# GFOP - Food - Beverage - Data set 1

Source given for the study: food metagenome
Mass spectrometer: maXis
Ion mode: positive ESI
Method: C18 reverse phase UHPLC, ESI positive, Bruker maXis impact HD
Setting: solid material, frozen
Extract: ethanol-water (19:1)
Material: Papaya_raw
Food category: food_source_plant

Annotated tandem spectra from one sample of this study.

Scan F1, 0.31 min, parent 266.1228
70.0667 8
86.0617 7
87.0444 17 C4H7O2+
97.0277 13 C5H5O2+
98.0599 48 C5H8NO+
109.0260 5
110.0587 8
112.0747 10 C6H10NO+
116.0702 23 C5H10NO2+
126.0552 11 C6H8NO2+
127.0396 10 C6H7O3+
128.0694 47 C6H10NO2+
138.0902 7 C8H12NO+
144.0657 14 C6H10NO3+
146.0810 7 C6H12NO3+
152.0699 5 C8H10NO2+
158.0803 6 C7H12NO3+
164.0701 14 C9H10NO2+
166.0868 5 C9H12NO2+
168.0635 5
182.0811 21 C9H12NO3+ (loss of CH8O4)
194.0805 16 C10H12NO3+ (loss of H8O4)
212.0923 14 C10H14NO4+ (loss of 3 H2O)
230.1025 51 C10H16NO5+ (loss of 2 H2O)
248.1137 100 C10H18NO6+ (loss of H2O)
249.1177 12
What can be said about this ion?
Likely formula C10H19NO7 ([M+H]+, ion C10H20NO7+).
Structure candidates for C10H19NO7 [M+H]+, most likely first: 30% 1-[(3-carboxypropyl)amino]-1-deoxy-fructofuranose, O=C(O)CCCNCC1(O)OC(CO)C(O)C1O; 9% O=C(O)CCCNCC1(O)OCC(O)C(O)C1O; 6% O=C(O)CCCNC1C(O)OC(CO)C(O)C1O; 4% O=C(O)CCCNCC(=O)C(O)C(O)C(O)CO; 3% O=C(O)CCCNCC1OC(O)(CO)C(O)C1O; 48% other

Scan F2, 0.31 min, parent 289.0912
81.0341 11 C5H5O+
84.0460 4
85.0282 12 C4H5O2+
97.0288 11 C5H5O2+
98.9839 5
99.0446 16 C5H7O2+
107.0534 2
109.0282 49 C6H5O2+
110.0340 4
111.0420 2
112.0764 2
114.0538 3
114.0920 2
123.0451 4
127.0385 100 C6H7O3+
128.0433 9
130.0500 11
142.0515 3
145.0492 5 C6H9O4+
151.0405 4
154.0488 2
165.0531 2
181.0492 3
199.0611 2
223.0622 3
What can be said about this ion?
Ion formula C12H17O8+; adduct and structure open.

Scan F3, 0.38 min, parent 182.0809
77.0385 5 C6H5+ phenyl
79.0554 3
91.0537 100 C7H7+ benzyl/tropylium
92.0568 8
95.0490 44 C6H7O+ (*c1ccc(O)cc1)
103.0544 7 C8H7+ (loss of CH5NO3)
105.0443 14
106.0503 3
107.0489 15 C7H7O+ hydroxybenzyl
108.0519 3
109.0657 5
117.0570 5
118.0638 6
119.0483 64 C8H7O+ (loss of CH5NO2)
120.0525 9
123.0202 3
123.0434 50 C7H7O2+ (loss of C2H5NO)
124.0467 5
136.0758 73 C8H10NO+ tyrosine immonium
137.0784 11
147.0437 12 C9H7O2+ (loss of H2O + NH3)
148.0382 23
166.0493 5
Annotation?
[M+H]+, C9H11NO3, NC(Cc1ccc(O)cc1)C(=O)O, Tyrosine [level 2] Isomers are not excluded.

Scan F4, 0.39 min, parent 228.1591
93.0698 2
96.0799 3
107.0856 2
142.0854 6 C7H12NO2+ (loss of C5H10O)
150.1272 23 C10H16N+ (loss of C2H6O3)
151.1316 3
164.1433 3
168.1381 30 C10H18NO+ (loss of C2H4O2)
169.1401 3
192.1384 5 C12H18NO+ (loss of 2 H2O)
210.1486 100 C12H20NO2+ (loss of H2O)
211.1512 10
228.1592 60 C12H22NO3+ (precursor)
Which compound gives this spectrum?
Likely formula C12H21NO3 ([M+H]+, ion C12H22NO3+).

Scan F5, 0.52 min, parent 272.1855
81.0693 3 C6H9+
94.0659 5 C6H8N+
105.0698 5 C8H9+
108.0816 4
110.0957 4 C7H12N+
119.0816 3
120.0817 3
122.0973 21
127.0956 2
134.0911 3
135.0999 3
140.1056 7
150.0905 3
152.1085 2
161.0950 7 C11H13O+
190.1619 4
218.1534 7 C14H20NO+ (loss of 3 H2O)
236.1647 42 C14H22NO2+ (loss of 2 H2O)
237.1685 6
254.1363 4
254.1749 57 C14H24NO3+ (loss of H2O)
255.1796 9
270.1703 2
272.1856 100 C14H26NO4+ (precursor)
Identity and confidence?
Likely formula C14H25NO4 ([M+H]+, ion C14H26NO4+).

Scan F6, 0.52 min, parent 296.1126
120.0809 10 C8H10N+
163.0629 4
166.0865 5 C9H12NO2+
178.0857 30 C10H12NO2+
179.0871 2
206.0815 42 C11H12NO3+ (loss of C3H6O3)
207.0507 2
207.0821 6
222.0757 100 C11H12NO4+ (loss of C3H6O2)
223.0784 13
236.0898 4 C12H14NO4+ (loss of C2H4O2)
248.0914 8 C13H14NO4+ (loss of CH4O2)
250.1092 3
278.1023 5 C14H16NO5+ (loss of H2O)
296.1112 12 C14H18NO6+ (precursor)
What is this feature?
Likely formula C14H17NO6 ([M+H]+, ion C14H18NO6+).

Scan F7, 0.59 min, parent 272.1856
93.0701 1
94.0656 2 C6H8N+
96.0806 2 C6H10N+
105.0699 2
108.0803 3 C7H10N+
109.0880 2
110.0953 2 C7H12N+
119.0848 2 C9H11+
122.0964 7 C8H12N+
123.1021 2
134.0965 2 C9H12N+
136.1129 2
148.1114 2 C10H14N+
161.0972 2
176.1430 2 C12H18N+ (loss of C2H8O4)
190.1581 2 C13H20N+ (loss of CH6O4)
192.1747 9 C13H22N+ (loss of CH4O4)
194.1538 39 C12H20NO+ (loss of C2H6O3)
195.1563 4
210.1852 6 C13H24NO+ (loss of CH2O3)
212.1640 37 C12H22NO2+ (loss of C2H4O2)
213.1674 4
218.1536 5 C14H20NO+ (loss of 3 H2O)
236.1646 15 C14H22NO2+ (loss of 2 H2O)
237.1673 2
254.1750 32 C14H24NO3+ (loss of H2O)
255.1779 4
272.1853 100 C14H26NO4+ (precursor)
Which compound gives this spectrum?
Likely formula C14H25NO4 ([M+H]+, ion C14H26NO4+).

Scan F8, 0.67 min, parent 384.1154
136.0615 12 C5H6N5+ protonated adenine
162.0771 18 C7H8N5+
163.0787 2
188.0566 11 C8H6N5O+
192.0514 14 C7H6N5O2+
203.0521 4
206.0672 9 C8H8N5O2+
234.0625 12 C9H8N5O3+
252.0724 100 C9H10N5O4+ (*n1cnc2c(NC(CC(=O)O)C(=O)O)ncnc21)
253.0756 10
384.1145 4 C14H18N5O8+ (precursor)
Identity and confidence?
Putatively S-N6-succinyladenosine (C14H17N5O8, [M+H]+): n1cn(C2OC(CO)C(O)C2O)c2ncnc(NC(CC(=O)O)C(=O)O)c12

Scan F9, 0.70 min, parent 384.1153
136.0608 12
148.0630 3
162.0772 21 C7H8N5+
163.0796 2
188.0566 14 C8H6N5O+
192.0512 15 C7H6N5O2+
206.0662 10
234.0614 17
252.0723 100 C9H10N5O4+ (*n1cnc2c(NC(CC(=O)O)C(=O)O)ncnc21)
253.0756 10
384.1153 3 C14H18N5O8+ (precursor)
Best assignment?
[M+H]+ of S-N6-succinyladenosine (C14H17N5O8); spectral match. c12ncn(C3OC(CO)C(O)C3O)c1ncnc2NC(CC(=O)O)C(=O)O No standard was run, so an isomer is possible.

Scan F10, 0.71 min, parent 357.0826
127.0386 3
145.0489 3
179.0317 4
195.0266 3
207.0280 100 C10H7O5+
208.0312 12
209.0440 3
219.0287 18 C11H7O5+
221.0086 7
221.0442 14 C11H9O5+
231.0288 5 C12H7O5+
232.0347 3
233.0466 9
235.0235 24 C11H7O6+
237.0380 15 C11H9O6+
238.0437 3
249.0402 10 C12H9O6+
251.0549 4 C12H11O6+
257.0466 4
261.0388 14 C13H9O6+ (loss of C2H8O4)
267.0512 5
275.0552 4 C14H11O6+ (loss of CH6O4)
285.0381 5 C15H9O6+ (loss of H8O4)
291.0475 5 C14H11O7+ (loss of CH6O3)
303.0497 30 C15H11O7+ (loss of 3 H2O)
304.0563 5
321.0642 5
339.0732 12
Identity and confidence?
Likely formula C15H16O10 ([M+H]+, ion C15H17O10+).

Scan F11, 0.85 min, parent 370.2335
72.0836 3
120.0818 3
133.0590 7
146.0902 3
202.1591 4 C14H20N+
219.1856 6 C14H23N2+
220.1695 49 C14H22NO+
221.1737 11
222.1893 4
237.1963 31 C14H25N2O+
238.1791 93 C14H24NO2+
239.1809 14
247.2139 6
255.2057 24 C14H27N2O2+
256.1910 45 C14H26NO3+
257.1940 6
263.2161 3
265.2256 13 C16H29N2O+
281.2233 29 C16H29N2O2+ (loss of C2H3NO3)
308.2341 3
309.2190 6
335.1969 10 C18H27N2O4+ (loss of H2O + NH3)
336.1941 4
352.2212 3
353.2071 100 C18H29N2O5+ (loss of NH3)
354.2106 16
370.2329 94 C18H32N3O5+ (precursor)
What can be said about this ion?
Likely formula C18H31N3O5 ([M+H]+, ion C18H32N3O5+).

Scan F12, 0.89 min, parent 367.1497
118.0632 9
130.0653 29 C9H8N+
132.0807 14 C9H10N+
144.0788 33
145.0814 7
146.0592 74 C9H8NO+
147.0636 7
156.0802 26 C11H10N+
159.0925 6
160.0773 8
170.0590 9 C11H8NO+
172.0616 11 C10H8N2O+•
183.0916 6 C12H11N2+
185.0431 7
188.0695 100 C11H10NO2+
189.0736 13
202.0727 6
203.0506 24
218.0680 13 C11H10N2O3+•
229.0983 33
238.1803 7
258.1086 10 C12H18O6+•
276.1213 14 C15H18NO4+ (loss of C2H5NO3)
296.0903 6
303.1371 10
332.1123 24 C17H18NO6+ (loss of H2O + NH3)
353.2061 10
365.1025 20
Best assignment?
Tentative: 1-beta-D-Glucopyranosyl-L-tryptophan (C17H22N2O7, [M+H]+), NC(Cc1cn(C2OC(CO)C(O)C(O)C2O)c2ccccc12)C(=O)O, or a close isomer.

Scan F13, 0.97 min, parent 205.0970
91.0553 8
115.0544 20 C9H7+ (loss of C2H6N2O2)
116.0579 4
117.0585 16
118.0646 98 C8H8N+ (*c1c[nH]c2ccccc12)
119.0682 9
130.0649 25 C9H8N+ indolylmethyl (quinolinium)
131.0696 2
132.0798 32 C9H10N+ (*Cc1c[nH]c2ccccc12)
133.0842 3
142.0644 31 C10H8N+ (loss of CH5NO2)
143.0722 54 C10H9N+•
144.0800 46 C10H10N+ (loss of CH3NO2)
145.0839 3
146.0600 100 C9H8NO+ (loss of C2H5NO)
147.0623 9
155.0623 3
159.0921 14 C10H11N2+ tryptophan immonium
160.0736 5
170.0600 14 C11H8NO+ (loss of H2O + NH3)
188.0707 12 C11H10NO2+ (loss of NH3)
Identity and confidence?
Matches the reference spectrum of Tryptophan. Formula C11H12N2O2, ion [M+H]+, structure [nH]1cc(CC(N)C(=O)O)c2ccccc12. A positional isomer or stereoisomer could give the same spectrum.

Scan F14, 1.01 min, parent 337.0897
85.0288 8 C4H5O2+
120.0842 5
129.0300 15 C7H6NaO+
157.0272 35
175.0364 16 C8H8NaO3+
185.0431 9 C8H9O5+
203.0518 100 C6H12NaO6+
204.0527 7
207.0753 8
337.0891 39 C14H18NaO8+ (precursor)
What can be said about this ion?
Likely formula C14H18O8 ([M+Na]+, ion C14H18NaO8+).
Structure candidates for C14H18O8 [M+Na]+, most likely first: 46% Mandelic acid O-Glucopyranoside, O=C(O)C(OC1OC(CO)C(O)C(O)C1O)c1ccccc1; 54% other

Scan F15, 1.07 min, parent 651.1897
157.0261 4
175.0357 9 C8H8NaO3+
185.0412 5 C6H10NaO5+
203.0526 19 C6H12NaO6+
337.0891 100
338.0930 17
339.0952 3
What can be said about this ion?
Ion formula C28H36NaO16+; adduct and structure open.

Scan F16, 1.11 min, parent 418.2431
220.1696 9 C14H22NO+
221.1744 2
236.1624 2 C14H22NO2+
238.1791 26 C14H24NO2+
239.1820 4
254.1757 8 C14H24NO3+
256.1899 11 C14H26NO3+
280.1913 3 C16H26NO3+
298.1997 7 C16H28NO4+
364.2121 2
382.2221 9 C20H32NO6+ (loss of 2 H2O)
383.2302 2
398.2129 2
400.2323 44 C20H34NO7+ (loss of H2O)
401.2378 11
402.2393 2
416.2260 5
418.2436 100 C20H36NO8+ (precursor)
What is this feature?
Ion formula probably C20H36NO8+.

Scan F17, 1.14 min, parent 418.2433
220.1697 13 C14H22NO+
221.1732 3
238.1802 31 C14H24NO2+
239.1829 5
256.1906 14 C14H26NO3+
257.1943 3
280.1902 4 C16H26NO3+
298.2014 9 C16H28NO4+
299.2036 2
364.2118 1
382.2228 13 C20H32NO6+ (loss of 2 H2O)
383.2262 3
400.2329 45 C20H34NO7+ (loss of H2O)
401.2366 11
402.2395 1
418.2435 100 C20H36NO8+ (precursor)
What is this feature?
Ion formula probably C20H36NO8+.

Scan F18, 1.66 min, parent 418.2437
220.1693 4 C14H22NO+
238.1800 13 C14H24NO2+
239.1825 2
256.1904 100 C14H26NO3+
257.1941 16
400.2335 6 C20H34NO7+ (loss of H2O)
418.2439 28 C20H36NO8+ (precursor)
Which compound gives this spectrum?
Likely formula C20H35NO8 ([M+H]+, ion C20H36NO8+).

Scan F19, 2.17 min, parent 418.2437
220.1695 8 C14H22NO+
238.1802 22 C14H24NO2+
239.1835 4
256.1904 100 C14H26NO3+
257.1944 12
298.2032 3
358.2205 3
382.2201 6 C20H32NO6+ (loss of 2 H2O)
400.2347 23 C20H34NO7+ (loss of H2O)
401.2377 5
418.2434 70 C20H36NO8+ (precursor)
What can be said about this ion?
Likely formula C20H35NO8 ([M+H]+, ion C20H36NO8+).

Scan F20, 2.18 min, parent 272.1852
107.0716 4
124.1123 11 C8H14N+
152.1043 4
190.1605 5
192.1358 3
198.1519 3
206.1559 7
208.1684 13 C13H22NO+ (loss of CH2O2 + H2O)
210.1487 4 C12H20NO2+ (loss of C2H6O2)
218.1539 11 C14H20NO+ (loss of 3 H2O)
224.1645 5 C13H22NO2+ (loss of CH4O2)
226.1804 8 C13H24NO2+ (loss of CH2O2)
236.1643 29 C14H22NO2+ (loss of 2 H2O)
237.1676 5
254.1741 32 C14H24NO3+ (loss of H2O)
255.1777 6
272.1853 100 C14H26NO4+ (precursor)
Annotation?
Likely formula C14H25NO4 ([M+H]+, ion C14H26NO4+).

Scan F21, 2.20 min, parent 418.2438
220.1706 9
238.1793 22 C14H24NO2+
239.1823 3
256.1899 100 C14H26NO3+
257.1941 18
298.2018 3
382.2281 7
400.2330 20 C20H34NO7+ (loss of H2O)
401.2374 4
418.2440 57 C20H36NO8+ (precursor)
Which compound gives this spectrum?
Likely formula C20H35NO8 ([M+H]+, ion C20H36NO8+).

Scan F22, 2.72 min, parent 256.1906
94.0652 2
96.0812 3
107.0840 2
108.0808 3
110.0954 2
122.0965 2
124.1120 3
192.1743 3
198.1490 2
218.1528 2
220.1694 42 C14H22NO+ (loss of 2 H2O)
221.1727 6
238.1799 70 C14H24NO2+ (loss of H2O)
239.1832 9
256.1903 100 C14H26NO3+ (precursor)
Which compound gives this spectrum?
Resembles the [M+H]+ spectrum of delta-Undecalactone (CCCCCCC1CCCC(=O)O1, m/z 185.1536); the precursor differs by +C3H5NO. (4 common, 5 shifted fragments) That gives C14H25NO3 ([M+H]+). Treat the relationship as a lead only.
